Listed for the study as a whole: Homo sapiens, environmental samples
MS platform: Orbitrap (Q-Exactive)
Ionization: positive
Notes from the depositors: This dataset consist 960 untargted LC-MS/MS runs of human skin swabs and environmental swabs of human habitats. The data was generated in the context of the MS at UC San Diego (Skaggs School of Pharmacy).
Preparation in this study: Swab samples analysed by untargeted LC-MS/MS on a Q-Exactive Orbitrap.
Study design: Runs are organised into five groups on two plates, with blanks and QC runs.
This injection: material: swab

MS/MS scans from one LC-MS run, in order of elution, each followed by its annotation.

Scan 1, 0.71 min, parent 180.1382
(88.0762,23) "C4H10NO+",
(91.0547,99) "C7H7+",
(92.0580,9),
(135.0804,4) "C9H11O+",
(180.1382,100) "precursor"
Assignment: Ion formula C11H18NO+; adduct and structure open. Likely class: Benzene and substituted derivatives.

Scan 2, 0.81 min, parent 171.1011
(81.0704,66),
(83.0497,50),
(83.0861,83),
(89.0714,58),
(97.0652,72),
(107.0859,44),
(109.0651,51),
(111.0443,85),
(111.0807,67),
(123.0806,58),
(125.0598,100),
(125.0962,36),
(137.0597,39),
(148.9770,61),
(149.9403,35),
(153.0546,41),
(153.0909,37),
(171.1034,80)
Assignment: Unassigned.

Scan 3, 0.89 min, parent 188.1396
(81.0704,5) "C6H9+",
(83.0861,21) "C6H11+",
(121.9662,5),
(126.0915,7) "C7H12NO+",
(128.0706,7) "C6H10NO2+",
(128.1071,11) "C7H14NO+",
(143.1179,5) "C7H15N2O+",
(146.0600,5),
(171.1127,100) "C8H15N2O2+",
(172.1162,11)
Assignment: Ion formula C8H18N3O2+; adduct and structure open.

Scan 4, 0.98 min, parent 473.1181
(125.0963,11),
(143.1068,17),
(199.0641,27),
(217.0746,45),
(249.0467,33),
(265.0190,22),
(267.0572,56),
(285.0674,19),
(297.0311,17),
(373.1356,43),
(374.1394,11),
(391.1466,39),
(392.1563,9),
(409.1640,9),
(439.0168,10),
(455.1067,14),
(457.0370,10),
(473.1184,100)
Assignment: Not annotated.

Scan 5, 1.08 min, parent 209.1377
(87.0447,16) "C4H7O2+",
(89.0602,100) "C4H9O2+",
(91.0547,21) "C7H7+",
(99.0444,11) "C5H7O2+",
(103.0756,12) "C5H11O2+",
(109.0651,14) "C7H9O+",
(109.1015,42) "C8H13+",
(121.0650,33) "C8H9O+",
(133.0861,38),
(135.0805,11),
(136.0773,21),
(137.0605,12),
(149.0599,25),
(151.0754,17),
(164.0702,12),
(165.0543,14),
(187.0299,12),
(205.0380,13)
Assignment: C9H21O5+; most likely C9H20O5 as [M+H]+. No structure assigned.
Ranked candidates for C9H20O5 [M+H]+: COCCOCCOCCOCCO (23%); 3-[2-[2-(2-hydroxyethoxy)ethoxy]ethoxy]propan-1-ol, OCCCOCCOCCOCCO (in silico) (3%); something else (74%)

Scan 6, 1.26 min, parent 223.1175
(87.0446,18) "C4H7O2+",
(89.0602,53) "C4H9O2+",
(91.0547,27) "C7H7+",
(95.0496,13) "C6H7O+",
(99.0443,13) "C5H7O2+",
(103.0393,100) "C4H7O3+",
(103.0757,36) "C5H11O2+",
(107.0858,11) "C8H11+",
(109.0649,14) "C7H9O+",
(123.0806,12) "C8H11O+",
(133.0857,12),
(136.0757,25),
(149.0961,12),
(155.9745,16),
(165.0543,18),
(178.0887,11),
(179.0699,14),
(200.9724,14)
Assignment: C9H19O6+; most likely C9H18O6 as [M+H]+. No structure assigned. Likely class: Carboxylic acids and derivatives.

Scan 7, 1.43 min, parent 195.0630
(89.0602,56) "C4H9O2+",
(91.0547,31) "C7H7+",
(93.0704,19) "C7H9+",
(95.0496,19) "C6H7O+",
(105.0703,18),
(107.0495,17) "C7H7O+",
(107.0860,44),
(109.0652,25) "C7H9O+",
(121.0651,22) "C8H9O+",
(123.0804,20),
(131.0858,23),
(135.0443,46) "C8H7O2+",
(135.0806,34),
(137.0599,22) "C8H9O2+",
(149.0961,47),
(151.0756,38),
(177.0907,32),
(195.0631,100) "precursor"
Assignment: Ion formula C8H12NaO4+; adduct and structure open. This ion alone may not settle the call.

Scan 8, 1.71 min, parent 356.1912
(87.0446,100) "C4H7O2+",
(88.0398,11),
(89.0602,33) "C4H9O2+",
(99.0445,7) "C5H7O2+",
(103.0394,55) "C4H7O3+",
(103.0757,8) "C5H11O2+",
(129.0548,5) "C6H9O3+",
(131.0703,14) "C6H11O3+",
(133.0860,21),
(147.0651,7) "C6H11O4+",
(175.0965,48) "C8H15O4+",
(177.1118,6),
(191.0938,6),
(235.1169,5) "C10H19O6+",
(263.1490,24) "C12H23O6+",
(265.1281,18) "C11H21O7+",
(297.1542,16) "C12H25O8+",
(311.1337,9) "C12H23O9+"
Assignment: C14H30NO9+; most likely C14H26O9 as [M+NH4]+. No structure assigned.
Ranked candidates for C14H26O9 [M+NH4]+: CCOC(=O)COCCOCCOCCOCCOCC(=O)O (12%); COC(=O)CCOCCOCCOCCOCCOCC(=O)O (6%); something else (82%)

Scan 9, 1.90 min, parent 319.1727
(83.0861,2) "C6H11+",
(86.0241,2),
(132.0291,6),
(201.1120,46) "C10H17O4+",
(202.1153,3),
(319.1722,100) "precursor"
Assignment: C13H28NaO7+; most likely C13H28O7 as [M+Na]+. No structure assigned. Likely class: Organooxygen compounds. This ion alone may not settle the call.

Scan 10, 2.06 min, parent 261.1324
(79.0548,8) "C6H7+",
(81.0705,14) "C6H9+",
(87.0446,10) "C4H7O2+",
(95.0860,100) "C7H11+",
(96.0893,8),
(105.0702,9) "C8H9+",
(114.0917,8),
(120.0808,6),
(123.0806,57) "C8H11O+",
(124.0839,6),
(141.0909,35) "C8H13O2+",
(151.0753,23) "C9H11O2+",
(159.1015,62) "C8H15O3+",
(160.1048,5),
(169.0859,9) "C9H13O3+",
(187.0965,12) "C9H15O4+",
(243.1223,21) "C12H19O5+",
(261.1330,42) "precursor"
Assignment: Best ion formula, uncertain: C12H21O6+.

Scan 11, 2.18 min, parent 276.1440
(88.0398,18) "C3H6NO2+",
(95.0858,19) "C7H11+",
(97.0653,18) "C6H9O+",
(97.1017,29) "C7H13+",
(99.0444,22) "C5H7O2+",
(106.0502,100) "C3H8NO3+",
(107.0857,20) "C8H11+",
(116.0708,33) "C5H10NO2+",
(125.0962,42) "C8H13O+",
(189.1145,26),
(194.1175,74) "C11H16NO2+",
(205.1220,17),
(212.1281,84) "C11H18NO3+",
(223.1326,20),
(230.1382,19) "C11H20NO4+",
(240.1228,19) "C12H18NO4+",
(241.1443,24),
(258.1334,67) "C12H20NO5+"
Assignment: C12H22NO6+; most likely C12H21NO6 as [M+H]+. No structure assigned.
Ranked candidates for C12H21NO6 [M+H]+: O=C(O)CCCCCCCC(=O)NC(CO)C(=O)O (in silico) (16%); something else (84%)

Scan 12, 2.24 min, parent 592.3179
(87.0446,6) "C4H7O2+",
(89.0602,43) "C4H9O2+",
(117.0185,100) "C4H5O4+",
(118.0218,5),
(133.0860,29),
(177.1120,9),
(205.0703,6) "C8H13O6+",
(249.0966,8) "C10H17O7+"
Assignment: C24H50NO15+; most likely C24H46O15 as [M+NH4]+. No structure assigned.
Ranked candidates for C24H46O15 [M+NH4]+: O=C(O)C(=O)OCCOCCOCCOCCOCCOCCOCCOCCOCCOCCOCCO (in silico) (19%); OCCOCCOCCOCCOCCOCCOCCOCCOCCOCCOCCOC12OC1(O)O2 (4%); something else (77%)

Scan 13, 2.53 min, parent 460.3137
(87.0446,15) "C4H7O2+",
(89.0602,100) "C4H9O2+",
(90.0635,6),
(103.0757,7) "C5H11O2+",
(131.0704,5) "C6H11O3+",
(133.0860,73),
(134.0893,6),
(147.1015,5) "C7H15O3+",
(170.0811,5) "C8H12NO3+",
(177.1120,19),
(181.0494,16) "C9H9O4+",
(443.2850,6) "C20H43O10+"
Assignment: C20H46NO10+; most likely C20H42O10 as [M+NH4]+. No structure assigned. Likely class: Organooxygen compounds.
Ranked candidates for C20H42O10 [M+NH4]+: CC(O)COC(C)COCCOCCOCCOCCOCCOCCOCCO (in silico) (9%); CC(CO)OCC(C)OCCOCCOCCOCCOCCOCCOCCO (in silico) (6%); something else (85%)

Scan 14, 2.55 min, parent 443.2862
(86.0970,7),
(87.0446,56) "C4H7O2+",
(89.0602,100) "C4H9O2+",
(90.0634,5),
(103.0394,11) "C4H7O3+",
(103.0757,7) "C5H11O2+",
(131.0704,11) "C6H11O3+",
(133.0860,60),
(134.0893,4),
(147.1014,4) "C7H15O3+",
(175.0964,6) "C8H15O4+",
(177.1121,12)
Assignment: C20H43O10+; most likely C20H42O10 as [M+H]+. No structure assigned. Likely class: Organooxygen compounds.

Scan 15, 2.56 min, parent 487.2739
(86.0970,7),
(87.0446,23) "C4H7O2+",
(89.0602,100) "C4H9O2+",
(103.0394,36) "C4H7O3+",
(103.0757,30) "C5H11O2+",
(117.0550,5) "C5H9O3+",
(131.0704,7) "C6H11O3+",
(133.0860,68),
(147.1014,10) "C7H15O3+",
(177.1121,19),
(443.2860,5) "C20H43O10+"
Assignment: C21H43O12+; most likely C21H42O12 as [M+H]+. No structure assigned. Likely class: Carboxylic acids and derivatives.
Ranked candidates for C21H42O12 [M+H]+: O=C(O)CCOCCOCCOCCOCCOCCOCCOCCOCCOCCO (20%); COC(=O)COCCOCCOCCOCCOCCOCCOCCOCCOCCO (9%); O=COCCOCCOCCOCCOCCOCCOCCOCCOCCOCCO (in silico) (6%); something else (65%)

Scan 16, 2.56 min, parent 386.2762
(86.0970,4),
(87.0446,9) "C4H7O2+",
(89.0602,100) "C4H9O2+",
(90.0636,5),
(103.0757,11) "C5H11O2+",
(131.0704,5) "C6H11O3+",
(133.0860,37),
(147.1015,9) "C7H15O3+",
(177.1121,31),
(235.1537,6),
(369.2479,10) "C17H37O8+"
Assignment: C17H40NO8+; most likely C17H36O8 as [M+NH4]+. No structure assigned. Likely class: Organooxygen compounds.
Ranked candidates for C17H36O8 [M+NH4]+: CC(O)COC(C)COC(C)COCCOCCOCCOCCO (in silico) (7%); CC(CO)OCC(C)OCC(C)OCCOCCOCCOCCO (in silico) (6%); something else (87%)

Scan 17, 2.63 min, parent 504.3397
(87.0445,17) "C4H7O2+",
(89.0602,100) "C4H9O2+",
(90.0634,5),
(103.0757,5) "C5H11O2+",
(109.1014,11) "C8H13+",
(119.0857,7) "C9H11+",
(131.0703,5) "C6H11O3+",
(133.0859,71),
(134.0892,6),
(135.1167,19) "C10H15+",
(175.1479,12) "C13H19+",
(177.1120,22),
(193.1585,19) "C13H21O+",
(211.1691,23) "C13H23O2+",
(487.3119,4) "C22H47O11+"
Assignment: C22H50NO11+; most likely C22H46O11 as [M+NH4]+. No structure assigned. Likely class: Organooxygen compounds.
Ranked candidates for C22H46O11 [M+NH4]+: CCOCCOCCOCCOCCOCCOCCOCCOCCOCCOCCO (51%); OCCOCCOCCOCCOCCCCOCCOCCOCCOCCOCCO (9%); something else (40%)

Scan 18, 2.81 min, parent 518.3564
(87.0446,18) "C4H7O2+",
(89.0602,100) "C4H9O2+",
(90.0635,5),
(103.0757,7) "C5H11O2+",
(131.0704,6) "C6H11O3+",
(133.0860,68),
(134.0892,5),
(147.1015,7) "C7H15O3+",
(177.1121,18)
Assignment: C23H52NO11+; most likely C23H48O11 as [M+NH4]+. No structure assigned. Likely class: Organooxygen compounds.

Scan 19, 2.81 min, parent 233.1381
(83.0496,16) "C5H7O+",
(87.0809,5) "C5H11O+",
(101.0600,100) "C5H9O2+",
(102.0633,6),
(105.0913,6) "C5H13O2+",
(111.0443,99) "C6H7O2+",
(112.0476,8),
(129.0546,93) "C6H9O3+",
(130.0579,7),
(147.0650,55) "C6H11O4+",
(148.0683,4),
(197.1169,4) "C11H17O3+",
(215.1275,38) "C11H19O4+",
(216.1309,6)
Assignment: C11H21O5+; most likely C11H20O5 as [M+H]+. No structure assigned.
Ranked candidates for C11H20O5 [M+H]+: neopentyl glycol adipate, CC(C)(CO)COC(=O)CCCCC(=O)O (44%); 6-(3-hydroxypentoxy)-6-oxohexanoic acid, CCC(O)CCOC(=O)CCCCC(=O)O (4%); something else (52%)

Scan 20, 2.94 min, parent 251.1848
(83.0861,5) "C6H11+",
(89.0602,100) "C4H9O2+",
(90.0635,6),
(101.0965,13) "C6H13O+",
(107.0706,4) "C4H11O3+",
(133.0859,28),
(145.1222,11) "C8H17O2+",
(156.9953,8),
(177.1120,5),
(195.1225,8) "C8H19O5+",
(251.1848,10) "precursor"
Assignment: Formula C12H26O5, ion [M+H]+. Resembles Tetraethyleneglycol monobutyl ether (C(CCC)OCCOCCOCCOCCO) but not peak for peak; possibly an isomer.

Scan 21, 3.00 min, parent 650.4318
(87.0446,23) "C4H7O2+",
(89.0602,100) "C4H9O2+",
(90.0635,4),
(103.0757,5) "C5H11O2+",
(131.0704,6) "C6H11O3+",
(133.0860,67),
(134.0893,4),
(175.0965,4) "C8H15O4+",
(177.1120,19)
Assignment: C29H64NO14+; most likely C29H60O14 as [M+NH4]+. No structure assigned. Likely class: Organooxygen compounds.

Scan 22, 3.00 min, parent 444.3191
(87.0446,9) "C4H7O2+",
(89.0602,21) "C4H9O2+",
(103.0757,100) "C5H11O2+",
(104.0790,6),
(123.1170,4) "C9H15+",
(133.0860,10),
(147.1015,85) "C7H15O3+",
(148.1048,8),
(177.1122,4),
(216.1228,8) "C10H18NO4+",
(230.1385,10) "C11H20NO4+",
(253.1645,5) "C11H25O6+"
Assignment: C20H46NO9+; most likely C20H42O9 as [M+NH4]+. No structure assigned. Likely class: Organooxygen compounds.
Ranked candidates for C20H42O9 [M+NH4]+: COCCOCCOCCOCCOCCOCCOCCOCCOC(C)C (10%); CCCOCCOCCOCCOCCOCCOCCOCCOCCOC (4%); something else (86%)

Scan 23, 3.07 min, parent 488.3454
(87.0446,6) "C4H7O2+",
(89.0602,16) "C4H9O2+",
(103.0757,100) "C5H11O2+",
(104.0790,6),
(133.0860,9),
(147.1015,32) "C7H15O3+"
Assignment: C22H50NO10+; most likely C22H46O10 as [M+NH4]+. No structure assigned.
Ranked candidates for C22H46O10 [M+NH4]+: CCCOCCOCCOCCOCCOCCOCCOCCOCCOCCOC (49%); COCCOCCOCCOCCOCCOCCOCCOCCOCCOC(C)C (14%); something else (37%)

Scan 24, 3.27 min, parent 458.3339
(87.0445,5) "C4H7O2+",
(89.0602,14) "C4H9O2+",
(103.0757,100) "C5H11O2+",
(104.0790,6),
(133.0859,8),
(147.1015,12) "C7H15O3+"
Assignment: C21H48NO9+; most likely C21H44O9 as [M+NH4]+. No structure assigned. Likely class: Organooxygen compounds.

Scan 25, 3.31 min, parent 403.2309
(331.2086,76) "C15H32NaO6+",
(332.2119,15),
(403.2298,100) "precursor"
Assignment: C18H36NaO8+; most likely C18H36O8 as [M+Na]+. No structure assigned. Likely class: Carboxylic acids and derivatives.
Ranked candidates for C18H36O8 [M+Na]+: CCC(C)COCCOCCOCCOCCOCCOCCC(=O)O (30%); CCCCCOCCOCCOCCOCCOCCOCCC(=O)O (30%); something else (40%)

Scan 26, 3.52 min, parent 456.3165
(81.0704,15) "C6H9+",
(87.0445,23) "C4H7O2+",
(89.0601,97) "C4H9O2+",
(93.0703,13) "C7H9+",
(103.0393,13) "C4H7O3+",
(103.0757,51) "C5H11O2+",
(117.0911,12) "C6H13O2+",
(121.1013,21) "C9H13+",
(131.0702,40) "C6H11O3+",
(133.0859,51),
(139.1116,37) "C9H15O+",
(177.1119,14),
(183.1377,100) "C11H19O2+",
(184.1413,15),
(189.1119,25) "C9H17O4+",
(201.1481,14) "C11H21O3+",
(245.1743,14) "C13H25O4+",
(421.2790,24) "C21H41O8+"
Assignment: C21H46NO9+; most likely C21H42O9 as [M+NH4]+. No structure assigned.

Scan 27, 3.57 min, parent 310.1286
(81.0704,9) "C6H9+",
(93.0702,9) "C7H9+",
(95.0859,11) "C7H11+",
(99.0443,7) "C5H7O2+",
(107.0857,9) "C8H11+",
(109.1013,10) "C8H13+",
(119.0856,7) "C9H11+",
(121.1013,7) "C9H13+",
(123.0806,8) "C8H11O+",
(125.0960,7) "C8H13O+",
(221.0804,100) "C12H13O4+",
(222.0838,15),
(239.0909,51) "C12H15O5+",
(240.0943,9),
(246.1119,13) "C14H16NO3+",
(275.1997,7),
(292.1173,19) "C15H18NO5+",
(310.1279,36) "precursor"
Assignment: C15H20NO6+; most likely C15H19NO6 as [M+H]+. No structure assigned.

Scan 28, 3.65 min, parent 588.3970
(81.0704,8) "C6H9+",
(87.0445,26) "C4H7O2+",
(89.0601,100) "C4H9O2+",
(93.0702,7) "C7H9+",
(102.0678,7),
(103.0393,15) "C4H7O3+",
(103.0756,33) "C5H11O2+",
(117.0910,6) "C6H13O2+",
(121.1013,12) "C9H13+",
(131.0703,7) "C6H11O3+",
(133.0859,58),
(139.1116,21) "C9H15O+",
(147.1014,16) "C7H15O3+",
(177.1120,18),
(183.1378,52) "C11H19O2+",
(184.1413,7),
(201.1481,9) "C11H21O3+",
(245.1747,7) "C13H25O4+"
Assignment: C27H58NO12+; most likely C27H54O12 as [M+NH4]+. No structure assigned.

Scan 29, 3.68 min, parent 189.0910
(79.0548,15) "C6H7+",
(83.0860,18),
(91.0545,15) "C7H7+",
(97.1015,57),
(105.0701,28) "C8H9+",
(107.0857,21) "C8H11+",
(117.0700,14) "C9H9+",
(119.0856,13) "C9H11+",
(125.0960,46),
(131.0490,15) "C9H7O+",
(131.0854,18) "C10H11+",
(133.1010,35),
(145.1012,14) "C11H13+",
(146.0723,80) "C10H10O+•",
(147.1184,10),
(161.0958,100) "C11H13O+",
(162.0993,12),
(189.0905,30) "precursor"
Assignment: Ion formula C12H13O2+; adduct and structure open.
